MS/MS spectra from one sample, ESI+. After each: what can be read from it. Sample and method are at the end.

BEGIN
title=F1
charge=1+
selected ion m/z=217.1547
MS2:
55.0547 = 0.13 C4H7+
60.0448 = 0.36 C2H6NO+
61.0401 = 0.09
67.0546 = 0.10
71.0857 = 0.27 C5H11+
74.0602 = 0.17 C3H8NO+
85.0397 = 0.74 C3H5N2O+
87.0553 = 0.42 C3H7N2O+
99.0803 = 0.27 C6H11O+
107.0855 = 0.12 C8H11+
109.1012 = 0.36
114.1278 = 0.39 C7H16N+
125.0962 = 0.13 C8H13O+ (C2H8N2O2 lost)
142.1228 = 0.72 C8H16NO+ (C2H5NO2 lost)
155.1066 = 0.15
157.1221 = 0.25 C9H17O2+ (CH4N2O lost)
173.1174 = 0.44
217.1545 = 1.00 precursor
END
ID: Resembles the [M+NH4]+ spectrum of prima-1 (O=C1C2CCN(CC2)C1(CO)CO, m/z 203.1390); the precursor differs by +CH2. So [M+NH4]+ of C10H17NO3. The formula is firmer than the structure. Observed at 2.6 min.

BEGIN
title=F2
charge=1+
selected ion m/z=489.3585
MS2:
81.0699 = 0.64 C6H9+
95.0855 = 1.00 C7H11+
107.0855 = 0.79 C8H11+
109.1012 = 0.69 C8H13+
119.0856 = 0.67 C9H11+
121.1012 = 0.72 C9H13+
133.1029 = 0.67
135.1168 = 0.47 C10H15+
145.1012 = 0.65 C11H13+
147.1169 = 0.60 C11H15+
159.1166 = 0.65 C12H15+
161.1345 = 0.50
173.1325 = 0.67 C13H17+
175.1483 = 0.93 C13H19+
187.1482 = 0.63 C14H19+
189.1639 = 0.64 C14H21+
201.1640 = 0.79 C15H21+
215.1794 = 0.48 C16H23+
END
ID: The ion is C30H49O5+. Estimated probability 1.00. Observed at 5.1 min.

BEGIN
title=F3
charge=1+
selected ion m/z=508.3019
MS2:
60.0817 = 0.05 C3H10N+
81.0701 = 0.07 C6H9+
86.0964 = 0.19 C5H12N+
93.0706 = 0.05 C7H9+
95.0865 = 0.08 C7H11+
104.1070 = 0.90 C5H14NO+
105.1116 = 0.04
107.0866 = 0.06 C8H11+
109.1025 = 0.06
121.1027 = 0.05
125.0002 = 0.07 C2H6O4P+
126.0236 = 0.04
133.1031 = 0.06
135.1184 = 0.04
159.1190 = 0.04
184.0734 = 1.00 C5H15NO4P+
185.0795 = 0.05
508.3036 = 0.14 precursor
END
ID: The ion is C24H47NO8P+. Class: Glycerophospholipids. Estimated probability 0.94. Observed at 4.2 min.

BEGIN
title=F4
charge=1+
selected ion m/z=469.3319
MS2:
81.0699 = 0.16 C6H9+
89.0596 = 0.15
95.0854 = 0.39 C7H11+
107.0854 = 0.23 C8H11+
109.1012 = 0.19 C8H13+
119.0856 = 0.30 C9H11+
121.1012 = 0.27 C9H13+
133.1029 = 0.23
147.1168 = 0.20 C11H15+
161.1323 = 0.32 C12H17+
175.1481 = 0.23 C13H19+
187.1482 = 0.39 C14H19+
189.1638 = 1.00 C14H21+
190.1671 = 0.16
201.1638 = 0.23 C15H21+
203.1793 = 0.15 C15H23+
235.1689 = 0.20 C15H23O2+
423.3254 = 0.26 C29H43O2+ (CH2O2 lost)
END
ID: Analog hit: 3-Hydroxy-11-ursen-28,13-olide | CC1CCC23CCC4(C)C5(C)CCC6C(C)(C)C(O)CCC6(C)C5C=CC4(OC2=O)C3C1C | [M+H-H2O]+ | delta +31.9898 | +O2. That gives C30H45O4+. The formula is firmer than the structure. Observed at 5.4 min.

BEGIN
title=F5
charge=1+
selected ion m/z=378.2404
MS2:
70.0654 = 0.12 C4H8N+
72.0810 = 0.38 C4H10N+
74.0603 = 0.07 C3H8NO+
86.0965 = 1.00 C5H12N+
87.1007 = 0.06
102.0548 = 0.04
110.0713 = 0.04
120.0671 = 0.13
120.0808 = 0.76 C8H10N+
121.0844 = 0.07
126.0222 = 0.03
176.1094 = 0.04
185.1650 = 0.22 C10H21N2O+
213.1598 = 0.07 C11H21N2O2+
219.1518 = 0.05
233.1649 = 0.48 C14H21N2O+
234.1679 = 0.09
261.1591 = 0.13 C15H21N2O2+
END
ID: Ion C20H32N3O4+, likely [M+H]+ of C20H31N3O4; structure open. Estimated probability 0.99. Observed at 2.7 min.
Structure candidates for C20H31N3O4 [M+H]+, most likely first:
Ile-Phe-Val, CCC(C)C(N)C(=O)NC(Cc1ccccc1)C(=O)NC(C(=O)O)C(C)C: 0.23
Leu-Phe-Val, CC(C)CC(N)C(=O)NC(Cc1ccccc1)C(=O)NC(C(=O)O)C(C)C: 0.05
Leu-Val-Phe, CC(C)CC(N)C(=O)NC(C(=O)NC(Cc1ccccc1)C(=O)O)C(C)C: 0.04
other: 0.68

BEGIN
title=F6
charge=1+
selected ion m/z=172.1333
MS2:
56.0499 = 0.24 C3H6N+
67.0546 = 0.48 C5H7+
69.0702 = 0.17 C5H9+
72.0446 = 0.24 C3H6NO+
83.0856 = 0.12 C6H11+ (C3H7NO2 lost)
86.0973 = 0.17 C5H12N+ (C4H6O2 lost)
89.0709 = 0.38
95.0854 = 0.15 C7H11+ (C2H7NO2 lost)
109.1012 = 1.00 C8H13+ (CH5NO2 lost)
110.1045 = 0.14
119.0857 = 0.13 C9H11+ (2 H2O + NH3 lost)
122.0208 = 0.30
130.9683 = 0.11
137.0962 = 0.14 C9H13O+ (H2O + NH3 lost)
148.9771 = 0.28
150.0142 = 0.51
154.1227 = 0.75 C9H16NO+ (H2O lost)
172.1356 = 0.24
END
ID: The ion is C9H18NO2+. Estimated probability 0.99. Observed at 2.3 min.

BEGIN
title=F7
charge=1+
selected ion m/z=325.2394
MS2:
67.0545 = 0.18 C5H7+
69.0702 = 0.21 C5H9+
71.0858 = 0.33 C5H11+
81.0700 = 0.33 C6H9+
93.0698 = 0.23 C7H9+
95.0855 = 0.37 C7H11+
99.0805 = 0.30 C6H11O+
107.0854 = 0.17 C8H11+
109.0648 = 0.21 C7H9O+
109.1013 = 0.22 C8H13+
119.0869 = 0.16
121.1011 = 0.19 C9H13+
165.1275 = 0.62 C11H17O+
181.1585 = 0.20 C12H21O+
261.2209 = 0.18 C18H29O+ (CH2O2 + H2O lost)
289.2154 = 0.47 C19H29O2+ (2 H2O lost)
307.2261 = 1.00 C19H31O3+ (H2O lost)
308.2299 = 0.24
END
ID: Ion C19H33O4+, likely [M+H]+ of C19H32O4; structure open. Estimated probability 0.93. Observed at 5.2 min.

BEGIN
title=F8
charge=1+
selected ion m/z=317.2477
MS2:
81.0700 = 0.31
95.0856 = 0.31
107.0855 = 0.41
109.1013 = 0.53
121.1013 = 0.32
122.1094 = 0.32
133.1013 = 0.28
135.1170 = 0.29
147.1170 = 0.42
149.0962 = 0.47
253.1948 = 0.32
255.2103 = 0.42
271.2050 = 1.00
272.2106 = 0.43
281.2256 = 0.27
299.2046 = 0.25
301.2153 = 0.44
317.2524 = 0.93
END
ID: Unknown. Observed at 5.2 min.

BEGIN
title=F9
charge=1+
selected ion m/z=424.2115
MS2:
81.0700 = 0.10 C6H9+
95.0855 = 0.12 C7H11+
105.0710 = 0.06 C8H9+
107.0854 = 0.09 C8H11+
109.1014 = 0.08 C8H13+
121.1013 = 0.10 C9H13+
133.1017 = 0.07 C10H13+
135.1173 = 0.07 C10H15+
147.1187 = 0.06
148.0039 = 1.00
149.1342 = 0.05
159.1170 = 0.08 C12H15+
161.1326 = 0.07 C12H17+
187.1510 = 0.05 C11H23S+
353.2528 = 0.06
355.2629 = 0.35
373.2730 = 0.28
424.2128 = 0.48 precursor
END
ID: Ion C20H35NNaO5S+, likely [M+Na]+ of C20H35NO5S; structure open. Estimated probability 0.91. Observed at 4.7 min.

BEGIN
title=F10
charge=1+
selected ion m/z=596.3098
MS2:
70.0654 = 1.00 C4H8N+
71.0686 = 0.03
72.0810 = 0.03
86.0965 = 0.15 C5H12N+
120.0809 = 0.19 C8H10N+
136.0759 = 0.29 C8H10NO+
137.0796 = 0.02
217.1335 = 0.48 C13H17N2O+
218.1369 = 0.07
223.1076 = 0.22 C11H15N2O3+
224.1108 = 0.03
245.1281 = 0.25 C14H17N2O2+
246.1311 = 0.04
249.1596 = 0.12 C14H21N2O2+
277.1537 = 0.05 C15H21N2O3+
320.1599 = 0.72 C16H22N3O4+
321.1630 = 0.15
END
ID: The ion is C31H42N5O7+. Class: Polypeptides. Estimated probability 0.93. Observed at 2.9 min.

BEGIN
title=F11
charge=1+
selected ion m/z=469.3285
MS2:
81.0700 = 0.57 C6H9+
95.0854 = 1.00 C7H11+
107.0856 = 0.64 C8H11+
109.1012 = 0.66 C8H13+
119.0856 = 0.62 C9H11+
121.1012 = 0.65 C9H13+
133.1013 = 0.59 C10H13+
135.1171 = 0.67 C10H15+
145.1032 = 0.49
147.1171 = 0.61 C11H15+
149.0961 = 0.80 C10H13O+
159.1168 = 0.76 C12H15+
161.1323 = 0.73 C12H17+
173.1325 = 0.50 C13H17+
175.1480 = 0.51 C13H19+
185.1327 = 0.47 C14H17+
187.1482 = 0.60 C14H19+
201.1640 = 0.47 C15H21+
END
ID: The ion is C30H45O4+. Class: Prenol lipids. Estimated probability 1.00. Observed at 4.6 min.

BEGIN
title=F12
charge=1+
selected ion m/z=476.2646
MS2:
69.0338 = 0.04 C4H5O+
81.0701 = 0.04
95.0855 = 0.06
107.0855 = 0.09 C8H11+
109.1015 = 0.05
119.0856 = 1.00 C9H11+
120.0889 = 0.10
121.1012 = 0.03
123.1171 = 0.03
129.0562 = 0.03
135.0805 = 0.28 C9H11O+
147.0669 = 0.02
149.0964 = 0.04 C10H13O+
161.1344 = 0.02
165.0910 = 0.17
205.1223 = 0.03
281.1389 = 0.03 C15H21O5+
415.2113 = 0.04 C24H31O6+ (C2H7NO lost)
END
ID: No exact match. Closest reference: Eplerenone, COC(=O)C1C=C2CC(=O)CCC2(C)C23OC2CC2(C)C(CCC24CCC(=O)O4)C13 ([M+NH4]+ 432.2381), shifted by +44.0262 (+C2H4O). Likely C26H34O7, observed as [M+NH4]+. Treat the relationship as a lead only. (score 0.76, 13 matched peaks). Observed at 4.9 min.

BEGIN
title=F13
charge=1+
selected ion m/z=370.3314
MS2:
60.0448 = 0.01 C2H6NO+
69.0706 = 0.01 C5H9+
81.0700 = 0.01 C6H9+
86.0973 = 0.01 C5H12N+
95.0857 = 0.02 C7H11+
107.0857 = 0.01 C8H11+
126.0236 = 0.01
145.1033 = 0.01
167.1066 = 0.02 C10H15O2+
200.2014 = 0.03 C12H26NO+
216.1956 = 0.04 C12H26NO2+
247.1734 = 0.01
289.1838 = 0.01
307.1950 = 0.01
317.2172 = 0.01
319.1956 = 0.01
353.2535 = 0.01
370.3315 = 1.00 precursor
END
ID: The ion is C22H44NO3+. Estimated probability 0.95. Observed at 3.3 min.

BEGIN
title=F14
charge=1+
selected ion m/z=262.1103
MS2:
56.0499 = 0.03
67.0545 = 0.13 C5H7+
69.0702 = 0.07 C5H9+
70.0655 = 0.04
81.0700 = 0.04 C6H9+
84.0809 = 0.04 C5H10N+
86.0964 = 0.08 C5H12N+
104.0529 = 0.07 C4H10NS+
109.1012 = 1.00 C8H13+
110.1045 = 0.11
120.0822 = 0.02
123.1169 = 0.22 C9H15+
124.1215 = 0.03
126.0221 = 0.21 C2H8NO3S+
137.0962 = 0.04
178.0531 = 0.05 C6H12NO3S+ (C5H8O lost)
206.0483 = 0.15 C7H12NO4S+ (C4H8 lost)
262.1103 = 0.13 precursor
END
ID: The ion is C11H20NO4S+. Estimated probability 0.99. Observed at 1.6 min.

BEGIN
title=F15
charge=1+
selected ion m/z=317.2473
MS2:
69.0701 = 0.28 C5H9+
81.0700 = 0.35 C6H9+
83.0856 = 0.27 C6H11+
85.0648 = 0.34 C5H9O+
95.0856 = 0.43 C7H11+
97.1012 = 0.28 C7H13+
107.0855 = 0.36 C8H11+
109.1011 = 0.29 C8H13+
121.1012 = 0.37 C9H13+
133.1011 = 0.38 C10H13+
145.1013 = 0.30 C11H13+
147.1169 = 0.41 C11H15+
151.1118 = 0.32 C10H15O+
159.1167 = 0.33 C12H15+
161.1324 = 0.29 C12H17+
281.2258 = 0.52 C21H29+ (2 H2O lost)
299.2354 = 1.00 C21H31O+ (H2O lost)
300.2397 = 0.28
END
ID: The ion is C21H33O2+. Class: Steroids and steroid derivatives. Estimated probability 1.00. Observed at 4.7 min.

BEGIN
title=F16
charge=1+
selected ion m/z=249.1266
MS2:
56.0499 = 0.40 C3H6N+
60.0451 = 0.04
61.0113 = 0.07 C2H5S+
70.0653 = 0.19 C4H8N+
72.0810 = 0.26 C4H10N+
74.0608 = 0.08 C3H8NO+
84.0451 = 0.10 C4H6NO+
84.0808 = 0.17 C5H10N+
86.0964 = 0.24 C5H12N+
104.0528 = 1.00 C4H10NS+
106.0494 = 0.07
110.0725 = 0.11
129.1022 = 0.14 C6H13N2O+
132.0114 = 0.15
137.0476 = 0.08
201.1263 = 0.13
226.9572 = 0.04
249.1290 = 0.04 precursor
END
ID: C10H20N2O3S, [M+H]+: met-val or an isomer (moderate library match). CSCCC(N)C(=O)NC(C(=O)O)C(C)C. Class: Organic acids and derivatives / Carboxylic acids and derivatives. Observed at 0.8 min.

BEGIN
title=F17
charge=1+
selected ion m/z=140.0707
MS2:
57.0705 = 0.05 C4H9+ (C3HNO2 lost)
67.0546 = 0.26 C5H7+ (C2H3NO2 lost)
69.0707 = 0.10 C5H9+ (C2HNO2 lost)
71.0863 = 0.05
81.0707 = 0.20 C6H9+ (CHNO2 lost)
84.0449 = 0.08 C4H6NO+ (C3H4O lost)
84.0813 = 0.09 C5H10N+ (C2O2 lost)
93.0578 = 0.05
93.0703 = 0.05
94.0651 = 0.35 C6H8N+ (CH2O2 lost)
95.0492 = 0.34 C6H7O+ (CH3NO lost)
95.0855 = 0.36
97.0654 = 0.05 C6H9O+ (HNCO lost)
98.0607 = 0.08 C5H8NO+ (C2H2O lost)
112.0756 = 0.28 C6H10NO+ (CO lost)
122.0601 = 0.98 C7H8NO+ (H2O lost)
123.0650 = 0.11
140.0708 = 1.00 precursor
END
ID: The ion is C7H10NO2+. Estimated probability 0.98. Observed at 0.1 min.

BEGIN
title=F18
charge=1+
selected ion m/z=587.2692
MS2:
70.0654 = 0.41 C4H8N+
72.0810 = 0.04
84.0444 = 0.05 C4H6NO+
102.0549 = 0.11 C4H8NO2+
161.0942 = 0.04
169.0968 = 0.04
187.1079 = 1.00 C8H15N2O3+
188.1116 = 0.09
231.0974 = 0.07
241.0814 = 0.12 C10H13N2O5+
258.1443 = 0.05 C11H20N3O4+
259.0919 = 0.11 C10H15N2O6+
284.1236 = 0.07 C12H18N3O5+
312.1179 = 0.19
313.1219 = 0.03
330.1291 = 0.10 C13H20N3O7+
383.1568 = 0.04
401.1673 = 0.08 C16H25N4O8+
END
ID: Ion C24H39N6O11+, likely [M+H]+ of C24H38N6O11; structure open. Class: Polypeptides. Estimated probability 0.93. Observed at 0.6 min.
Structure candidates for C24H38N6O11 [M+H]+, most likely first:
CC(NC(=O)C1CCCN1C(=O)C(C)NC(=O)C(C)NC(=O)C(CCC(=O)O)NC(=O)C(N)CCC(=O)O)C(=O)O (in silico): 0.20
other: 0.80

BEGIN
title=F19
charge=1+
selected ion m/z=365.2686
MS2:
57.0704 = 0.06 C4H9+
69.0702 = 0.03 C5H9+
81.0700 = 0.04 C6H9+
85.0648 = 0.05 C5H9O+
93.0698 = 0.03 C7H9+
95.0865 = 0.04 C7H11+
97.0649 = 0.02 C6H9O+
107.0855 = 0.04 C8H11+
109.1012 = 0.03 C8H13+
121.1012 = 0.02 C9H13+
135.1170 = 0.06 C10H15+
153.1276 = 0.03 C10H17O+
177.1299 = 0.02
263.2001 = 0.03 C17H27O2+
305.2466 = 0.05 C20H33O2+ (C2H4O2 lost)
347.2578 = 0.25 C22H35O3+ (H2O lost)
348.2609 = 0.07
365.2685 = 1.00 precursor
END
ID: The ion is C22H37O4+. Estimated probability 0.99. Observed at 5.3 min.

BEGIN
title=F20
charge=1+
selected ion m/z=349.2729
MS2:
69.0701 = 0.04 C5H9+
71.0858 = 0.04 C5H11+
81.0699 = 0.05 C6H9+
93.0698 = 0.03
95.0854 = 0.06 C7H11+
107.0854 = 0.04 C8H11+
109.0648 = 0.05 C7H9O+
109.1012 = 0.03
119.0856 = 0.03
121.1013 = 0.04 C9H13+
123.0805 = 0.25 C8H11O+
133.1014 = 0.03
179.1430 = 0.92 C12H19O+
180.1464 = 0.13
293.2103 = 0.12 C18H29O3+ (C4H8 lost)
294.2135 = 0.03
331.2620 = 0.05 C22H35O2+ (H2O lost)
349.2734 = 1.00 precursor
END
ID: Best ion formula, uncertain: C22H37O3+. Estimated probability 0.77. Observed at 5.4 min.
Structure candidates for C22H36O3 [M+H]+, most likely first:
CCCC=Cc1oc(CCCCCCCCCCC(=O)O)c(C)c1C: 0.09
12,15-Epoxy-13,14-dimethyleicosa-10,12,14-trienoic acid, CCCCCc1oc(C=CCCCCCCCCC(=O)O)c(C)c1C: 0.07
other: 0.84

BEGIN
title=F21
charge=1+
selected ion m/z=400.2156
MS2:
67.0546 = 0.37 C5H7+
81.0700 = 0.74 C6H9+
93.0699 = 0.43 C7H9+
95.0855 = 0.55 C7H11+
107.0856 = 0.41 C8H11+
109.1012 = 0.46 C8H13+
119.0858 = 0.37 C9H11+
121.1014 = 0.55 C9H13+
126.0222 = 1.00 C2H8NO3S+
131.0858 = 0.30 C10H11+
133.1015 = 0.50 C10H13+
135.1170 = 0.43 C10H15+
145.1015 = 0.43 C11H13+
147.1169 = 0.48 C11H15+
159.1189 = 0.39
161.1325 = 0.32 C12H17+
173.1329 = 0.27 C13H17+
275.1999 = 0.63 C18H27O2+
END
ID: Formula only (level 4): C20H33NO5S, [M+H]+. Observed at 4.5 min.

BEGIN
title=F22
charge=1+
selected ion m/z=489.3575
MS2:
81.0700 = 0.57 C6H9+
95.0856 = 1.00 C7H11+
105.0699 = 0.51 C8H9+
107.0856 = 0.79 C8H11+
109.1012 = 0.78 C8H13+
119.0857 = 0.55 C9H11+
121.1013 = 0.80 C9H13+
123.1171 = 0.46 C9H15+
133.1014 = 0.72 C10H13+
135.1168 = 0.55 C10H15+
147.1189 = 0.52
149.1327 = 0.50 C11H17+
159.1189 = 0.56
161.1327 = 0.74 C12H17+
173.1327 = 0.69 C13H17+
175.1482 = 0.58 C13H19+
187.1481 = 0.57 C14H19+
189.1643 = 0.43 C14H21+
END
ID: The ion is C30H49O5+. Class: Prenol lipids. Estimated probability 1.00. Observed at 4.0 min.

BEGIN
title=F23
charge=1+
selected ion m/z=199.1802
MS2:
74.0966 = 1.00 C4H12N+
81.0708 = 0.11 C6H9+
83.0864 = 0.09 C6H11+
85.0655 = 0.08 C5H9O+
95.0864 = 0.09 C7H11+
100.0757 = 0.35 C5H10NO+ (C6H13N lost)
107.0501 = 0.04 C7H7O+ (C4H16N2 lost)
114.0564 = 0.11
114.9727 = 0.09
125.0042 = 0.11
128.9509 = 0.38
135.9471 = 0.11
146.9615 = 0.29
153.9576 = 0.05
158.9634 = 0.13
175.0765 = 0.04
184.0807 = 0.15
199.1837 = 0.33
END
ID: Ion C11H23N2O+, likely [M+H]+ of C11H22N2O; structure open. Class: Organic carbonic acids and derivatives. Estimated probability 0.91. Observed at 3.2 min.
Structure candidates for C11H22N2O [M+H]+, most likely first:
3-cyclohexyl-1,1-diethylurea, CCN(CC)C(=O)NC1CCCCC1: 0.45
other: 0.55

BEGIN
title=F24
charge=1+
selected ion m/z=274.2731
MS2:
57.0707 = 0.03 C4H9+
70.0660 = 0.04
81.0708 = 0.03 C6H9+
88.0757 = 0.08
93.0705 = 0.03 C7H9+
95.0856 = 0.06 C7H11+
105.0711 = 0.03
106.0863 = 0.05
107.0854 = 0.04 C8H11+
121.1026 = 0.03
133.1027 = 0.04
135.1185 = 0.03
147.1188 = 0.03
161.1345 = 0.03
175.1487 = 0.04
256.2636 = 0.06 C16H34NO+ (H2O lost)
260.0409 = 0.03
274.2735 = 1.00 precursor
END
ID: The ion is C16H36NO2+. Class: Fatty Acyls. Estimated probability 1.00. Observed at 4.5 min.

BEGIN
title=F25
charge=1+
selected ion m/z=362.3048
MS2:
58.0656 = 0.12 C3H8N+
81.0700 = 0.05 C6H9+
91.0542 = 0.47 C7H7+
93.0699 = 0.05 C7H9+
95.0856 = 0.07 C7H11+
109.1012 = 0.10 C8H13+
119.0858 = 0.04 C9H11+
126.0220 = 0.16
167.0726 = 0.06
175.1482 = 0.04 C13H19+
201.0910 = 0.05
203.1465 = 0.04
221.1572 = 0.08
254.2473 = 0.10 C16H32NO+
270.2422 = 0.16 C16H32NO2+ (C7H8 lost)
329.1750 = 0.06
346.1685 = 0.06
362.3053 = 1.00 precursor
END
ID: The ion is C23H40NO2+. Estimated probability 0.95. Observed at 3.5 min.

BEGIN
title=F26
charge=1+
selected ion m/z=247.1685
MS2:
81.0707 = 0.18 C6H9+
93.0707 = 0.12 C7H9+
95.0856 = 0.24 C7H11+
107.0868 = 0.14
109.1013 = 0.35 C8H13+
119.0869 = 0.13
123.0455 = 0.12
123.0817 = 0.13
123.1183 = 0.13
124.0872 = 0.49
145.1031 = 0.12
147.1186 = 0.15
173.0986 = 0.13
187.1494 = 0.09 C14H19+ (C2H4O2 lost)
201.1637 = 0.27 C15H21+ (CH2O2 lost)
219.1774 = 0.17
229.1603 = 0.38 C16H21O+ (H2O lost)
247.1689 = 1.00 precursor
END
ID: The ion is C16H23O2+. Estimated probability 1.00. Observed at 3.5 min.

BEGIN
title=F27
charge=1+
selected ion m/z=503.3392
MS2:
81.0699 = 0.59 C6H9+
95.0855 = 1.00 C7H11+
107.0855 = 0.93 C8H11+
109.1013 = 0.72 C8H13+
119.0857 = 0.89 C9H11+
121.1014 = 0.93 C9H13+
133.1030 = 0.78
145.1012 = 0.63 C11H13+
147.1169 = 0.68 C11H15+
148.0041 = 0.67
159.1170 = 0.69 C12H15+
161.1347 = 0.71
173.1324 = 0.81 C13H17+
175.1484 = 0.80 C13H19+
187.1483 = 0.90 C14H19+
189.1640 = 0.61 C14H21+
199.1481 = 0.55 C15H19+
201.1639 = 0.81 C15H21+
END
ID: Ion C30H47O6+, likely [M+H]+ of C30H46O6; structure open. Estimated probability 0.93. Observed at 4.7 min.

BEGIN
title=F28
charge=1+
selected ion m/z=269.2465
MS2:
55.0547 = 0.36
57.0703 = 0.71
67.0545 = 0.39
69.0701 = 0.90
71.0858 = 0.35
81.0699 = 0.67 C6H9+
83.0856 = 0.74 C6H11+
93.0697 = 0.29 C7H9+
95.0855 = 1.00 C7H11+
97.1012 = 0.69 C7H13+
107.0855 = 0.31 C8H11+
109.1012 = 0.54 C8H13+
111.1181 = 0.35
121.1013 = 0.43 C9H13+
123.1170 = 0.37 C9H15+
135.1169 = 0.46 C10H15+
149.1326 = 0.28
219.2107 = 0.31 C16H27+ (CH6O2 lost)
END
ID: Tentative: FA 16:1 methyl ester (C17H32O2, [M+H]+). Double-bond position and branching are not determined. Observed at 5.6 min.

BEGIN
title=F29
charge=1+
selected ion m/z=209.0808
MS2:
81.0340 = 0.07 C5H5O+
91.0542 = 0.23 C7H7+
93.0335 = 0.23 C6H5O+
93.0708 = 0.17 C7H9+
95.0501 = 0.13 C6H7O+
95.0860 = 0.11 C7H11+
97.0654 = 0.11 C6H9O+
106.0414 = 0.56 C7H6O+•
107.0864 = 0.08 C8H11+
121.0649 = 0.62 C8H9O+ (C3H4O3 lost)
125.0612 = 0.20
135.0818 = 0.08
149.0598 = 1.00 C9H9O2+ (C2H4O2 lost)
153.0930 = 0.18
163.1129 = 0.07
167.0717 = 0.13
177.0552 = 0.30 C10H9O3+ (CH4O lost)
181.0885 = 0.24
END
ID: The ion is C11H13O4+. Estimated probability 1.00. Observed at 3.7 min.

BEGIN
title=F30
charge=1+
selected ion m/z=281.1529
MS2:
107.0492 = 1.00 C7H7O+
108.0524 = 0.09
121.0648 = 0.06 C8H9O+
133.0649 = 0.56 C9H9O+
134.0683 = 0.06
145.0649 = 0.05 C10H9O+
147.0805 = 0.30 C10H11O+
148.0838 = 0.04
161.0960 = 0.09 C11H13O+
173.0962 = 0.02
187.1118 = 0.34 C13H15O+ (C6H6O lost)
188.1152 = 0.06
281.1530 = 0.08 precursor
END
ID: The ion is C19H21O2+. Estimated probability 0.98. Observed at 3.3 min.

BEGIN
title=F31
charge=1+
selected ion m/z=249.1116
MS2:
59.0496 = 0.08 C3H7O+
111.0452 = 0.04 C6H7O2+
129.0701 = 0.08 C10H9+
131.0858 = 0.14 C10H11+
143.0873 = 0.04
157.0669 = 0.05
159.0804 = 0.27 C11H11O+ (C3H6O3 lost)
160.0857 = 0.04
161.0982 = 0.09
171.0825 = 0.05
173.0620 = 0.04
187.0756 = 0.18 C12H11O2+ (C2H6O2 lost)
189.0913 = 0.11 C12H13O2+ (C2H4O2 lost)
199.0782 = 0.04
204.0780 = 0.09 C12H12O3+•
231.1048 = 0.08
235.0694 = 0.05
249.1117 = 1.00 precursor
END
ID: The ion is C14H17O4+. Estimated probability 1.00. Observed at 2.6 min.

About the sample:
Source: Mus musculus
MS platform: Q-Exactive
Preparation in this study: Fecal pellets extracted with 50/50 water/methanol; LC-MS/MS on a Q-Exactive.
Extract: 50/50 water/methanol
Cage: 11
Time: collection 4
Treatment: room air control
Latitude and longitude as deposited: 32.84 N, 117.26 W
Material: feces
Setting: On counter
Medium: high-fat diet
Genotype: LDLR knockout
Dose: 4 weeks
Data set: Mouse Fecal Metabolites
Tags: Mouse, Fecal, Feces
